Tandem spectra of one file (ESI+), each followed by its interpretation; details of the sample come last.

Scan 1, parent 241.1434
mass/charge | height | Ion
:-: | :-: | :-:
81.0700 | 22 | C6H9+
83.0494 | 22 | C5H7O+
85.0649 | 19 | C5H9O+
93.0701 | 55 | C7H9+
95.0493 | 76 | C6H7O+
95.0857 | 37 | C7H11+
97.0649 | 31 | C6H9O+
99.0441 | 100 | C5H7O2+
105.0700 | 20 | C8H9+
107.0857 | 42 | C8H11+
109.0648 | 49 | C7H9O+
109.1013 | 23 | C8H13+
111.0806 | 30 | C7H11O+
119.0857 | 27 | C9H11+
121.1013 | 27 | 
123.0805 | 53 | 
125.0598 | 26 | C7H9O2+
125.0964 | 32 | 
127.1119 | 54 | C8H15O+
135.0806 | 33 | 
137.0603 | 20 | C8H9O2+
137.0960 | 29 | C9H13O+
145.1013 | 21 | 
149.0962 | 18 | 
153.0910 | 23 | C9H13O2+
159.1169 | 22 | C12H15+
163.1120 | 39 | C11H15O+
165.0914 | 26 | C10H13O2+
167.1068 | 25 | C10H15O2+
177.1275 | 23 | C12H17O+
181.0497 | 34 | 
181.1223 | 31 | C11H17O2+
183.1017 | 25 | C10H15O3+
205.1229 | 48 | C13H17O2+
223.1335 | 49 | C13H19O3+
241.1416 | 47 | precursor
ID: Tentative composition C13H21O4+. Estimated probability 0.85. Retention time: 162 s.

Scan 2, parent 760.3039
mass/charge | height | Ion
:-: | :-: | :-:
81.0337 | 5 | 
85.0287 | 3 | 
97.0284 | 1 | 
107.0492 | 3 | 
117.0698 | 3 | 
145.0649 | 10 | 
159.0803 | 2 | 
161.0595 | 2 | 
167.0705 | 24 | C9H11O3+
173.0599 | 54 | C11H9O2+
180.0867 | 1 | 
187.0755 | 5 | 
190.0624 | 18 | C11H10O3+•
193.0864 | 2 | 
203.0704 | 6 | C12H11O3+
205.0862 | 100 | C12H13O3+
217.0862 | 36 | C13H13O3+
219.1018 | 4 | C13H15O3+
235.0746 | 1 | 
235.0967 | 16 | C13H15O4+
247.0971 | 7 | C14H15O4+
265.1074 | 24 | C14H17O5+
271.0972 | 1 | 
291.1024 | 2 | 
299.0921 | 2 | 
315.0860 | 3 | 
319.0971 | 1 | 
323.1277 | 2 | C20H19O4+
330.1096 | 7 | 
331.1187 | 2 | C18H19O6+
339.1221 | 2 | 
351.1233 | 4 | C21H19O5+
368.1251 | 2 | 
371.1506 | 2 | C21H23O6+
383.1494 | 9 | C22H23O6+
401.1605 | 8 | C22H25O7+
ID: [M+NH4]+ of Eleutheroside E (C34H46O18); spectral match. COc1cc(C2OCC3C(c4cc(OC)c(OC5OC(CO)C(O)C(O)C5O)c(OC)c4)OCC23)cc(OC)c1OC1OC(CO)C(O)C(O)C1O Regioisomers cannot be ruled out by MS2. (Lignan glycosides). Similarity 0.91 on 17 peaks. Retention time: 163 s.

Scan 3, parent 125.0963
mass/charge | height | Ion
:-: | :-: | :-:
79.0545 | 27 | C6H7+
81.0701 | 34 | C6H9+
83.0494 | 14 | C5H7O+
83.0857 | 6 | C6H11+
91.0543 | 3 | C7H7+
95.0493 | 1 | 
95.0856 | 2 | C7H11+
97.0287 | 1 | 
97.0649 | 5 | C6H9O+
97.1013 | 34 | C7H13+
105.0700 | 3 | 
107.0492 | 1 | 
107.0856 | 31 | C8H11+
109.0648 | 2 | C7H9O+
125.0962 | 100 | 
ID: The ion is C8H13O+. Possibly formed in the source. Estimated probability 1.00. Retention time: 162 s.

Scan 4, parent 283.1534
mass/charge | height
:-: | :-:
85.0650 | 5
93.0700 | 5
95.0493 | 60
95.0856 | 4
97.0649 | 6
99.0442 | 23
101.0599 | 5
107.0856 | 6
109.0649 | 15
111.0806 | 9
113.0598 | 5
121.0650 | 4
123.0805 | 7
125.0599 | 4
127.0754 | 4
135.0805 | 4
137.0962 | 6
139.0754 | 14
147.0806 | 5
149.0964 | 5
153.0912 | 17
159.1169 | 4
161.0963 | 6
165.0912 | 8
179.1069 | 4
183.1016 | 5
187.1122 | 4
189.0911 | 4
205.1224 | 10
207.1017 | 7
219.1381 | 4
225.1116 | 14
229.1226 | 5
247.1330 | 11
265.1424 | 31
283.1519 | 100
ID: Not annotated. Retention time: 160 s.

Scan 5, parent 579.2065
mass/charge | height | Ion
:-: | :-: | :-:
117.0700 | 1 | 
123.0441 | 1 | 
145.0648 | 5 | C10H9O+
167.0705 | 100 | C9H11O3+
173.0599 | 24 | C11H9O2+
175.0752 | 1 | 
181.0497 | 24 | C9H9O4+
201.0553 | 1 | 
205.0862 | 7 | C12H13O3+
233.0812 | 10 | C13H13O4+
235.0965 | 6 | C13H15O4+
387.1441 | 16 | C21H23O7+
417.1554 | 11 | C22H25O8+
579.2079 | 32 | precursor
ID: The ion is C28H35O13+. Likely class: Lignan glycosides. Estimated probability 1.00. Retention time: 163 s.
Possible structures for C28H36O14 [M+H-H2O]+ (probability): 0.15 COc1cc(C2OCC3(OC4OC(CO)C(O)C(O)C4O)C(c4cc(OC)c(O)c(OC)c4)OCC23)cc(OC)c1O | 0.85 not listed

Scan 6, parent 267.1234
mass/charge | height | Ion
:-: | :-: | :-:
81.0701 | 3 | 
93.0699 | 3 | 
99.0442 | 7 | C5H7O2+
107.0857 | 3 | 
109.0649 | 5 | C7H9O+
123.0807 | 4 | 
129.0700 | 8 | C10H9+
131.0857 | 15 | C10H11+
133.1010 | 4 | 
135.0805 | 6 | 
139.0755 | 4 | C8H11O2+
143.0857 | 5 | C11H11+
145.0651 | 3 | 
145.1013 | 4 | 
149.0963 | 4 | 
157.0652 | 5 | C11H9O+
159.0807 | 25 | C11H11O+
161.0964 | 10 | C11H13O+
171.0804 | 5 | C12H11O+
173.0597 | 3 | 
173.0968 | 3 | 
185.1329 | 3 | 
187.0755 | 23 | C12H11O2+
189.0912 | 11 | C12H13O2+
189.1275 | 7 | C13H17O+
191.1069 | 6 | C12H15O2+
199.0755 | 3 | 
204.0784 | 11 | C12H12O3+•
216.0781 | 3 | 
219.1021 | 7 | C13H15O3+
221.1178 | 5 | C13H17O3+
231.1021 | 8 | C14H15O3+
231.1377 | 7 | 
249.1124 | 100 | C14H17O4+
249.1480 | 7 | 
267.1216 | 8 | precursor
ID: Likely formula C14H18O5 ([M+H]+, ion C14H19O5+). Estimated probability 0.92. Retention time: 163 s.

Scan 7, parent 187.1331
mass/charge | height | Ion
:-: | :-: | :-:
79.0545 | 2 | 
81.0701 | 18 | C6H9+
85.0288 | 2 | 
95.0856 | 22 | C7H11+
97.0649 | 100 | C6H9O+
99.0444 | 1 | 
99.0807 | 1 | 
123.0806 | 20 | 
141.0911 | 90 | C8H13O2+
159.0808 | 1 | 
187.1329 | 1 | precursor
ID: The ion is C10H19O3+. Estimated probability 1.00. Retention time: 163 s.

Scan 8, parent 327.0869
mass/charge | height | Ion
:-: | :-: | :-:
91.0542 | 1 | 
95.0492 | 1 | 
99.0441 | 1 | 
109.0650 | 1 | 
119.0492 | 3 | 
123.0441 | 14 | C7H7O2+
147.0442 | 23 | C9H7O2+
163.0392 | 15 | C9H7O3+
163.1117 | 1 | 
165.0548 | 4 | 
175.0392 | 100 | C10H7O3+
176.0471 | 1 | 
177.0548 | 8 | C10H9O3+
187.0391 | 2 | 
189.0547 | 12 | C11H9O3+
191.1548 | 1 | 
203.0343 | 1 | 
205.0498 | 17 | C11H9O4+
217.0499 | 7 | C12H9O4+
237.1601 | 4 | 
291.0661 | 1 | 
291.2071 | 5 | 
309.0762 | 7 | C18H13O5+
309.2176 | 8 | 
327.0867 | 34 | precursor
ID: The ion is C18H15O6+. Likely class: Flavonoids. Estimated probability 1.00. Retention time: 160 s.

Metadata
Acquired on: Q Exactive
Run type: blank
Dataset: Homechem LCMS data
Keywords: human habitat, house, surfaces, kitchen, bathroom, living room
